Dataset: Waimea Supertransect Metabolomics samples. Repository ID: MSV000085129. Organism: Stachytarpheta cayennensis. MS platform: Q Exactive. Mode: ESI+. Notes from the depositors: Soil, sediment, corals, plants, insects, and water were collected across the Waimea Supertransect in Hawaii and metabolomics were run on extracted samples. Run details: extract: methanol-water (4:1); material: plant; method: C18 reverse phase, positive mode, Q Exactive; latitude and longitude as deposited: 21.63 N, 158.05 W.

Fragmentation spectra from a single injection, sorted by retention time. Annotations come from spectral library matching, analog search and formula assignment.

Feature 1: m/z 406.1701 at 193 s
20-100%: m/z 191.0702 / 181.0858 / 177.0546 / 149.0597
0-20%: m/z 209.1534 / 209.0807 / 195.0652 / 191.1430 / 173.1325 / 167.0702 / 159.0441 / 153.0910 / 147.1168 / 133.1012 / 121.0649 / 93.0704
[M+NH4]+ of C17H24O10. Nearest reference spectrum Geniposide, COC(=O)C1=COC(OC2OC(CO)C(O)C(O)C2O)C2C(CO)=CCC12; the fit is partial, so an isomer is as likely. Class: Lipids and lipid-like molecules / Prenol lipids.
Peak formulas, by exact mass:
  209.0807 C11H13O4+
  195.0652 C10H11O4+
  191.0702 C11H11O3+
  181.0858 C10H13O3+
  177.0546 C10H9O3+
  167.0702 C9H11O3+
  159.0441 C10H7O2+
  153.0910 C9H13O2+
  149.0597 C9H9O2+
  121.0649 C8H9O+
  93.0704 C7H9+

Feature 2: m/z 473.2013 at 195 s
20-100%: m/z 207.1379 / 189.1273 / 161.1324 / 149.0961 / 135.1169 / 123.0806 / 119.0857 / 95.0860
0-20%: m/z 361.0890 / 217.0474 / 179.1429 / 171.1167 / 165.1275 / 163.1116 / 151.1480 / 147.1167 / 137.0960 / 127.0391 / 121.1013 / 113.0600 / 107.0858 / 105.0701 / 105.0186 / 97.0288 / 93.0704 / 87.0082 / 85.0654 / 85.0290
Likely formula C22H32O11 ([M+H]+, ion C22H33O11+).
Peak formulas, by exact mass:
  207.1379 C13H19O2+
  189.1273 C13H17O+
  179.1429 C12H19O+
  171.1167 C13H15+
  165.1275 C11H17O+
  163.1116 C11H15O+
  161.1324 C12H17+
  151.1480 C11H19+
  149.0961 C10H13O+
  147.1167 C11H15+
  137.0960 C9H13O+
  135.1169 C10H15+
  127.0391 C6H7O3+
  123.0806 C8H11O+
  121.1013 C9H13+
  119.0857 C9H11+
  113.0600 C6H9O2+
  107.0858 C8H11+
  105.0701 C8H9+
  105.0186 C3H5O4+
  97.0288 C5H5O2+
  95.0860 C7H11+
  93.0704 C7H9+
  87.0082 C3H3O3+
  85.0654 C5H9O+
  85.0290 C4H5O2+

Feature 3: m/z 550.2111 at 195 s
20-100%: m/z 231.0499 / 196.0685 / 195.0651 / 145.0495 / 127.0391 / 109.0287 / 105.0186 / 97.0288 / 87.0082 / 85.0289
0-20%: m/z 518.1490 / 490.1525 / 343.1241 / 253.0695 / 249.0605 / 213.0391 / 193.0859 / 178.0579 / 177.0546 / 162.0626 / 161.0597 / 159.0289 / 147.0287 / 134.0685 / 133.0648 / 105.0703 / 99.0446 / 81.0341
Likely formula C23H32O14 ([M+NH4]+, ion C23H36NO14+). Class: Organooxygen compounds.
Peak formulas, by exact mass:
  249.0605 C9H13O8+
  231.0499 C9H11O7+
  213.0391 C9H9O6+
  195.0651 C10H11O4+
  177.0546 C10H9O3+
  161.0597 C10H9O2+
  159.0289 C6H7O5+
  145.0495 C6H9O4+
  133.0648 C9H9O+
  127.0391 C6H7O3+
  109.0287 C6H5O2+
  105.0703 C8H9+
  105.0186 C3H5O4+
  99.0446 C5H7O2+
  97.0288 C5H5O2+
  87.0082 C3H3O3+
  85.0289 C4H5O2+
  81.0341 C5H5O+

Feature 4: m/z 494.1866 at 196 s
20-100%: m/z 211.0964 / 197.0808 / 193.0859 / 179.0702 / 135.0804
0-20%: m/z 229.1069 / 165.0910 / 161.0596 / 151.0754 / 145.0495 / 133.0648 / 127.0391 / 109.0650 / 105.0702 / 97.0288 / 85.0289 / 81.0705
Likely formula C20H28O13 ([M+NH4]+, ion C20H32NO13+). Class: Prenol lipids.
Peak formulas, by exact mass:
  229.1069 C11H17O5+
  211.0964 C11H15O4+
  197.0808 C10H13O4+
  193.0859 C11H13O3+
  179.0702 C10H11O3+
  161.0596 C10H9O2+
  151.0754 C9H11O2+
  135.0804 C9H11O+
  133.0648 C9H9O+
  127.0391 C6H7O3+
  81.0705 C6H9+

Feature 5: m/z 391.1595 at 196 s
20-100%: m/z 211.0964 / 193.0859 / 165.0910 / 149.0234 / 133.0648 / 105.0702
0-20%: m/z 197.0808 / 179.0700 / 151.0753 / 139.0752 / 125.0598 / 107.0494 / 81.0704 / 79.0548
Likely formula C17H26O10 ([M+H]+, ion C17H27O10+). Class: Prenol lipids.
Possible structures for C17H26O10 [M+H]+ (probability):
  Mussaenoside, COC(=O)C1=COC(OC2OC(CO)C(O)C(O)C2O)C2C1CCC2(C)O: 0.17
  COC(=O)C1COC(OC2OC(CO)C(O)C(O)C2O)C2C(CO)=CCC12: 0.08
  COC(=O)C1COC(=O)C2C(C)CC(OC3OC(CO)C(O)C(O)C3O)C12: 0.05
  COC(=O)C1=COC(OCC2OC(O)C(O)C(O)C2O)C2C1CCC2(C)O: 0.05
  something else: 0.65
Peak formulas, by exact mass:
  211.0964 C11H15O4+
  197.0808 C10H13O4+
  193.0859 C11H13O3+
  179.0700 C10H11O3+
  165.0910 C10H13O2+
  151.0753 C9H11O2+
  149.0234 C8H5O3+
  133.0648 C9H9O+
  125.0598 C7H9O2+
  107.0494 C7H7O+
  105.0702 C8H9+
  79.0548 C6H7+

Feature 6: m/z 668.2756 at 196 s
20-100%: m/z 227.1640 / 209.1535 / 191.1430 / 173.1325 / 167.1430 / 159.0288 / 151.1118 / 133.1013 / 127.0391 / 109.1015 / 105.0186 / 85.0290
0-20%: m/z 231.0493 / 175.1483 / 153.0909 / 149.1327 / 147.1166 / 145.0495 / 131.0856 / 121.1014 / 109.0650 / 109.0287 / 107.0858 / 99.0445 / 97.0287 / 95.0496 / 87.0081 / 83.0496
Likely formula C28H42O17 ([M+NH4]+, ion C28H46NO17+).
Peak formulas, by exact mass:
  231.0493 C9H11O7+
  227.1640 C13H23O3+
  209.1535 C13H21O2+
  191.1430 C13H19O+
  175.1483 C13H19+
  173.1325 C13H17+
  167.1430 C11H19O+
  159.0288 C6H7O5+
  153.0909 C9H13O2+
  151.1118 C10H15O+
  149.1327 C11H17+
  147.1166 C11H15+
  145.0495 C6H9O4+
  133.1013 C10H13+
  131.0856 C10H11+
  127.0391 C6H7O3+
  121.1014 C9H13+
  109.1015 C8H13+
  109.0650 C7H9O+
  109.0287 C6H5O2+
  107.0858 C8H11+
  105.0186 C3H5O4+
  99.0445 C5H7O2+
  97.0287 C5H5O2+
  95.0496 C6H7O+
  87.0081 C3H3O3+
  85.0290 C4H5O2+
  83.0496 C5H7O+

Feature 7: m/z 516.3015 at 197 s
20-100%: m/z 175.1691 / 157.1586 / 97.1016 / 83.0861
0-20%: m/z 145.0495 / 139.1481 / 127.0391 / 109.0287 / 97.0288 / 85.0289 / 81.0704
Likely formula C22H42O12 ([M+NH4]+, ion C22H46NO12+). Class: Fatty Acyls.
Peak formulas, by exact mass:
  175.1691 C10H23O2+
  157.1586 C10H21O+
  145.0495 C6H9O4+
  127.0391 C6H7O3+
  97.1016 C7H13+
  97.0288 C5H5O2+
  85.0289 C4H5O2+
  83.0861 C6H11+
  81.0704 C6H9+

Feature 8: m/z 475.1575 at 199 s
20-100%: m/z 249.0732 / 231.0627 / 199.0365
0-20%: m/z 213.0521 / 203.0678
Ion formula C22H28NaO10+; adduct and structure open. Class: Prenol lipids.
Possible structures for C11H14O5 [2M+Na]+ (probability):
  Genipin, COC(=O)C1=COC(O)C2C(CO)=CCC12: 0.30
  something else: 0.70
Peak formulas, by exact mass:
  249.0732 C11H14NaO5+
  231.0627 C11H12NaO4+
  213.0521 C11H10NaO3+
  199.0365 C10H8NaO3+

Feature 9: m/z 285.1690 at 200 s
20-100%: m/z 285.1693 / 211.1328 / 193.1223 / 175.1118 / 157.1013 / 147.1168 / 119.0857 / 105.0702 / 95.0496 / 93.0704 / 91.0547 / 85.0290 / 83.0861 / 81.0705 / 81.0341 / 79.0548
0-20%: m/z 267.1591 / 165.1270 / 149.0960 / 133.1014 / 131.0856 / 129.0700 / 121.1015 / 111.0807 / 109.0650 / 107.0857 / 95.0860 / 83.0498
Likely formula C15H24O5 ([M+H]+, ion C15H25O5+). Class: Fatty Acyls.
Possible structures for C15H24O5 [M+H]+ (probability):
  O=C(CCCCCCCc1ccco1)OCC(O)CO (in silico): 0.11
  CCC=CCC1C(=O)CCC1CC(=O)OCC(O)CO: 0.10
  something else: 0.79
Peak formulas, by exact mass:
  285.1693 C15H25O5+ (precursor)
  267.1591 C15H23O4+ (loss of H2O)
  211.1328 C12H19O3+ (loss of C3H6O2)
  193.1223 C12H17O2+ (loss of C3H8O3)
  175.1118 C12H15O+
  165.1270 C11H17O+
  157.1013 C12H13+
  149.0960 C10H13O+
  147.1168 C11H15+
  133.1014 C10H13+
  131.0856 C10H11+
  129.0700 C10H9+
  121.1015 C9H13+
  119.0857 C9H11+
  111.0807 C7H11O+
  109.0650 C7H9O+
  107.0857 C8H11+
  105.0702 C8H9+
  95.0860 C7H11+
  95.0496 C6H7O+
  93.0704 C7H9+
  91.0547 C7H7+
  85.0290 C4H5O2+
  83.0861 C6H11+
  83.0498 C5H7O+
  81.0705 C6H9+
  81.0341 C5H5O+
  79.0548 C6H7+

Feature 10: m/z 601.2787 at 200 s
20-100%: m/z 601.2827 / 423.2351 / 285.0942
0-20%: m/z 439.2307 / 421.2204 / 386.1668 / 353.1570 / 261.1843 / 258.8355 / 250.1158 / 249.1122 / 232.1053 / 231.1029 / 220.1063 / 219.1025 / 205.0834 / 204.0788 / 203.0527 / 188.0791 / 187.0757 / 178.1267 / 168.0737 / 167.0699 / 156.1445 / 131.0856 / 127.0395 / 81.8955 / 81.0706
Unknown.

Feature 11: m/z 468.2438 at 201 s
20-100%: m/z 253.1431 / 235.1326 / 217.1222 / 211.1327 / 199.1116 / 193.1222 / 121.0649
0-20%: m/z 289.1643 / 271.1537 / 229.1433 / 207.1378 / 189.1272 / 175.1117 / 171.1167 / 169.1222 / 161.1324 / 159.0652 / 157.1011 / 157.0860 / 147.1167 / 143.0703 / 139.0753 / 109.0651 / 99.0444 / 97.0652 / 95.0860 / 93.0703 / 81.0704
Likely formula C20H34O11 ([M+NH4]+, ion C20H38NO11+).
Peak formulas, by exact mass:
  289.1643 C14H25O6+
  271.1537 C14H23O5+
  253.1431 C14H21O4+
  235.1326 C14H19O3+
  229.1433 C12H21O4+
  217.1222 C14H17O2+
  211.1327 C12H19O3+
  207.1378 C13H19O2+
  199.1116 C14H15O+
  193.1222 C12H17O2+
  189.1272 C13H17O+
  175.1117 C12H15O+
  171.1167 C13H15+
  169.1222 C10H17O2+
  161.1324 C12H17+
  159.0652 C7H11O4+
  157.1011 C12H13+
  157.0860 C8H13O3+
  147.1167 C11H15+
  143.0703 C7H11O3+
  139.0753 C8H11O2+
  121.0649 C8H9O+
  109.0651 C7H9O+
  99.0444 C5H7O2+
  97.0652 C6H9O+
  95.0860 C7H11+
  93.0703 C7H9+
  81.0704 C6H9+

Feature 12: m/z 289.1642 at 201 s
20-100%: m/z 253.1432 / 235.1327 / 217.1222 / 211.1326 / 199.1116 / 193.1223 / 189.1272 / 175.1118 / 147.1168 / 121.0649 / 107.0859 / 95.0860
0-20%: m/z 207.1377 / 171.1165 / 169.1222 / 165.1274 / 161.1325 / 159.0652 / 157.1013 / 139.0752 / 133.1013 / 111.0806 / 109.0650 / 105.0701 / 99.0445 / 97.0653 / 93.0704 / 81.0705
Likely formula C14H24O6 ([M+H]+, ion C14H25O6+).
Possible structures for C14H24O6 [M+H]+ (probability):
  3,10-dihydroxy-4,9-dimethyldodec-6-enedioic acid, CC(CC=CCC(C)C(O)CC(=O)O)C(O)CC(=O)O: 0.30
  something else: 0.70
Peak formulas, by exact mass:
  253.1432 C14H21O4+ (loss of 2 H2O)
  235.1327 C14H19O3+ (loss of 3 H2O)
  217.1222 C14H17O2+ (loss of H8O4)
  211.1326 C12H19O3+ (loss of C2H6O3)
  207.1377 C13H19O2+ (loss of CH6O4)
  199.1116 C14H15O+ (loss of H10O5)
  193.1223 C12H17O2+ (loss of C2H8O4)
  189.1272 C13H17O+
  175.1118 C12H15O+
  171.1165 C13H15+
  169.1222 C10H17O2+
  165.1274 C11H17O+
  161.1325 C12H17+
  159.0652 C7H11O4+
  157.1013 C12H13+
  147.1168 C11H15+
  139.0752 C8H11O2+
  133.1013 C10H13+
  121.0649 C8H9O+
  111.0806 C7H11O+
  109.0650 C7H9O+
  107.0859 C8H11+
  105.0701 C8H9+
  99.0445 C5H7O2+
  97.0653 C6H9O+
  95.0860 C7H11+
  93.0704 C7H9+
  81.0705 C6H9+

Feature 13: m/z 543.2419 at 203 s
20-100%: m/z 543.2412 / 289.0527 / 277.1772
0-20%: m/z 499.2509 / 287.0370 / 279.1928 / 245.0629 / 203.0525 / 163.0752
Likely formula C24H40O12 ([M+Na]+, ion C24H40NaO12+).
Peak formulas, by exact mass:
  543.2412 C24H40NaO12+ (precursor)
  499.2509 C23H40NaO10+ (loss of CO2)
  289.0527 C9H14NaO9+
  277.1772 C15H26NaO3+
  245.0629 C8H14NaO7+

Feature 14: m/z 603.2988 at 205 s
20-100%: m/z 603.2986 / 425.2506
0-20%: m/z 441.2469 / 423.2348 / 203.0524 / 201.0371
Likely formula C27H48O13 ([M+Na]+, ion C27H48NaO13+).
Possible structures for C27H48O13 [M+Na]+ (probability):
  C=CC(C)(CCC=C(C)CCC(OC1OC(CO)C(O)C(O)C1O)C(C)(C)O)OC1OC(CO)C(O)C(O)C1O (in silico): 0.13
  C=CC(C)(CCC=C(C)CCC(O)C(C)(C)OC1OC(CO)C(O)C(O)C1O)OC1OC(CO)C(O)C(O)C1O (in silico): 0.05
  something else: 0.82
Peak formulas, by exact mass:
  603.2986 C27H48NaO13+ (precursor)
  425.2506 C21H38NaO7+
  423.2348 C21H36NaO7+
  203.0524 C6H12NaO6+

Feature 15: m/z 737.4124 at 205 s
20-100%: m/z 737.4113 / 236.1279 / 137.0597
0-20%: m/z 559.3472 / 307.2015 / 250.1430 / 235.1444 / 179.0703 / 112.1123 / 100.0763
Unassigned.

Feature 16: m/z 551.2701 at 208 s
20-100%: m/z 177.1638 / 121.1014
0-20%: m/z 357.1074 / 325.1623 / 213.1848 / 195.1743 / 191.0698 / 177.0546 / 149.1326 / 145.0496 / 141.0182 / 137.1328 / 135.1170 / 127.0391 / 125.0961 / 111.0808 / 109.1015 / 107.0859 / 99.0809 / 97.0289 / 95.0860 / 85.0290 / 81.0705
Ion formula C25H43O13+; adduct and structure open.
Peak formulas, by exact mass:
  213.1848 C13H25O2+
  195.1743 C13H23O+
  177.1638 C13H21+
  145.0496 C6H9O4+
  141.0182 C6H5O4+
  135.1170 C10H15+
  127.0391 C6H7O3+
  121.1014 C9H13+
  111.0808 C7H11O+
  107.0859 C8H11+
  99.0809 C6H11O+
  97.0289 C5H5O2+
  95.0860 C7H11+
  85.0290 C4H5O2+
  81.0705 C6H9+

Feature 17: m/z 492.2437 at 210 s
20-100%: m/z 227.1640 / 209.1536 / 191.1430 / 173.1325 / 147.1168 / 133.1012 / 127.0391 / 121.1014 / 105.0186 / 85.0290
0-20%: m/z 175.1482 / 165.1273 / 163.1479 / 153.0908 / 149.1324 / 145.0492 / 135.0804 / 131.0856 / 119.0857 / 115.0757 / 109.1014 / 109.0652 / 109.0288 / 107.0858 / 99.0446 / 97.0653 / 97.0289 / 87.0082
Likely formula C22H34O11 ([M+NH4]+, ion C22H38NO11+).
Peak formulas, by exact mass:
  227.1640 C13H23O3+
  209.1536 C13H21O2+
  191.1430 C13H19O+
  175.1482 C13H19+
  173.1325 C13H17+
  165.1273 C11H17O+
  163.1479 C12H19+
  153.0908 C9H13O2+
  149.1324 C11H17+
  147.1168 C11H15+
  145.0492 C6H9O4+
  135.0804 C9H11O+
  133.1012 C10H13+
  131.0856 C10H11+
  127.0391 C6H7O3+
  121.1014 C9H13+
  119.0857 C9H11+
  115.0757 C6H11O2+
  109.1014 C8H13+
  109.0652 C7H9O+
  109.0288 C6H5O2+
  107.0858 C8H11+
  105.0186 C3H5O4+
  99.0446 C5H7O2+
  97.0653 C6H9O+
  97.0289 C5H5O2+
  87.0082 C3H3O3+
  85.0290 C4H5O2+

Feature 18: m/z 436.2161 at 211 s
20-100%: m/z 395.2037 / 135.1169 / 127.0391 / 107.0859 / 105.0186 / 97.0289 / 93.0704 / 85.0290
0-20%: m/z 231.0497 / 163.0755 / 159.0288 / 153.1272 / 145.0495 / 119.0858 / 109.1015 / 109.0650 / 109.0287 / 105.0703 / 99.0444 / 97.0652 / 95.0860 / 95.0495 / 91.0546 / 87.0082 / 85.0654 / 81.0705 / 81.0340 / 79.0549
Likely formula C19H30O10 ([M+NH4]+, ion C19H34NO10+).
Possible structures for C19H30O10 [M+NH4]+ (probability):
  CC(C)C1=CC(OC2OC(COC(=O)CC(=O)O)C(O)C(O)C2O)C(C)(O)CC1: 0.11
  CC(C)C1=C(OC2OC(COC(=O)CC(=O)O)C(O)C(O)C2O)CC(C)(O)CC1: 0.04
  something else: 0.85
Peak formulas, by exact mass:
  231.0497 C9H11O7+
  159.0288 C6H7O5+
  153.1272 C10H17O+
  145.0495 C6H9O4+
  135.1169 C10H15+
  127.0391 C6H7O3+
  119.0858 C9H11+
  109.1015 C8H13+
  109.0287 C6H5O2+
  107.0859 C8H11+
  105.0703 C8H9+
  105.0186 C3H5O4+
  99.0444 C5H7O2+
  97.0652 C6H9O+
  97.0289 C5H5O2+
  95.0860 C7H11+
  95.0495 C6H7O+
  93.0704 C7H9+
  91.0546 C7H7+
  87.0082 C3H3O3+
  85.0290 C4H5O2+
  81.0705 C6H9+
  81.0340 C5H5O+
  79.0549 C6H7+

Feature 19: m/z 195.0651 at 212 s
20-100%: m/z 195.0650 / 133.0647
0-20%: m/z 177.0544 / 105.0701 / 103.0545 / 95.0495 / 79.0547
Ion formula C10H11O4+; adduct and structure open.
Peak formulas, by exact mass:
  195.0650 C10H11O4+ (precursor)
  177.0544 C10H9O3+ (loss of H2O)
  133.0647 C9H9O+ (loss of CH2O3)
  105.0701 C8H9+ (loss of C2H2O4)
  103.0545 C8H7+ (loss of C2H4O4)
  79.0547 C6H7+

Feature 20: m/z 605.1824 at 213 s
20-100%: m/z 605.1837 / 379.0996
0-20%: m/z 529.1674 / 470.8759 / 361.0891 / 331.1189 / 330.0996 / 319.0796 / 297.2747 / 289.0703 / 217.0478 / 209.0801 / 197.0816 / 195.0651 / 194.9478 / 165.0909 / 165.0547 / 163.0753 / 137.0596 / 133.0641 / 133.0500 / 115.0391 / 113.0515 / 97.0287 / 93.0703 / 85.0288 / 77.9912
Likely formula C27H34O14 ([M+Na]+, ion C27H34NaO14+).
Peak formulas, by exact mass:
  605.1837 C27H34NaO14+ (precursor)
  529.1674 C25H30NaO11+ (loss of C2H4O3)
  379.0996 C16H20NaO9+
  361.0891 C16H18NaO8+
  331.1189 C18H19O6+
  319.0796 C14H16NaO7+
  289.0703 C15H13O6+
  217.0478 C10H10NaO4+
  209.0801 C11H13O4+
  197.0816 C10H13O4+
  195.0651 C10H11O4+
  165.0909 C10H13O2+
  165.0547 C9H9O3+
  163.0753 C10H11O2+
  137.0596 C8H9O2+
  133.0641 C9H9O+
  133.0500 C5H9O4+
  115.0391 C5H7O3+
  97.0287 C5H5O2+
  93.0703 C7H9+
  85.0288 C4H5O2+

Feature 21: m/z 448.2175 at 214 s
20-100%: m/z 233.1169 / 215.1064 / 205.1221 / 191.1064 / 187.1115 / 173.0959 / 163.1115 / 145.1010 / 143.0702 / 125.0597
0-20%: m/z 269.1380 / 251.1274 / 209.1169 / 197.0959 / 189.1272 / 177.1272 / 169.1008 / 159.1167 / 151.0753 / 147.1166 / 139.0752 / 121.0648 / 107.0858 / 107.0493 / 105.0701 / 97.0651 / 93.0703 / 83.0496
Likely formula C20H30O10 ([M+NH4]+, ion C20H34NO10+).
Possible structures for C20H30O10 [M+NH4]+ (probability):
  CC(C=CC(=O)O)=CC=CCC(OC1OC(CO)C(O)C(O)C1O)C(C)CC(=O)O: 0.41
  something else: 0.59
Peak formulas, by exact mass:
  269.1380 C14H21O5+
  251.1274 C14H19O4+
  233.1169 C14H17O3+
  215.1064 C14H15O2+
  205.1221 C13H17O2+
  197.0959 C14H13O+
  191.1064 C12H15O2+
  189.1272 C13H17O+
  187.1115 C13H15O+
  177.1272 C12H17O+
  173.0959 C12H13O+
  163.1115 C11H15O+
  159.1167 C12H15+
  151.0753 C9H11O2+
  147.1166 C11H15+
  145.1010 C11H13+
  143.0702 C7H11O3+
  139.0752 C8H11O2+
  125.0597 C7H9O2+
  121.0648 C8H9O+
  107.0858 C8H11+
  107.0493 C7H7O+
  105.0701 C8H9+
  97.0651 C6H9O+
  93.0703 C7H9+
  83.0496 C5H7O+

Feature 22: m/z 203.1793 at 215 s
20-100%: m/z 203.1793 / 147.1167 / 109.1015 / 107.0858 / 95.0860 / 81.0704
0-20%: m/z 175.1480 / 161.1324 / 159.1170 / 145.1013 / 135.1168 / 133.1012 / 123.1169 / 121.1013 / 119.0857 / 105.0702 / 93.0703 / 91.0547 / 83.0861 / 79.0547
Ion formula C15H23+; adduct and structure open.
Peak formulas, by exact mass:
  203.1793 C15H23+ (precursor)
  175.1480 C13H19+ (loss of C2H4)
  161.1324 C12H17+ (loss of C3H6)
  147.1167 C11H15+ (loss of C4H8)
  135.1168 C10H15+ (loss of C5H8)
  133.1012 C10H13+ (loss of C5H10)
  123.1169 C9H15+ (loss of C6H8)
  121.1013 C9H13+ (loss of C6H10)
  119.0857 C9H11+ (loss of C6H12)
  109.1015 C8H13+ (loss of C7H10)
  107.0858 C8H11+ (loss of C7H12)
  105.0702 C8H9+ (loss of C7H14)
  95.0860 C7H11+
  93.0703 C7H9+
  91.0547 C7H7+
  81.0704 C6H9+
  79.0547 C6H7+
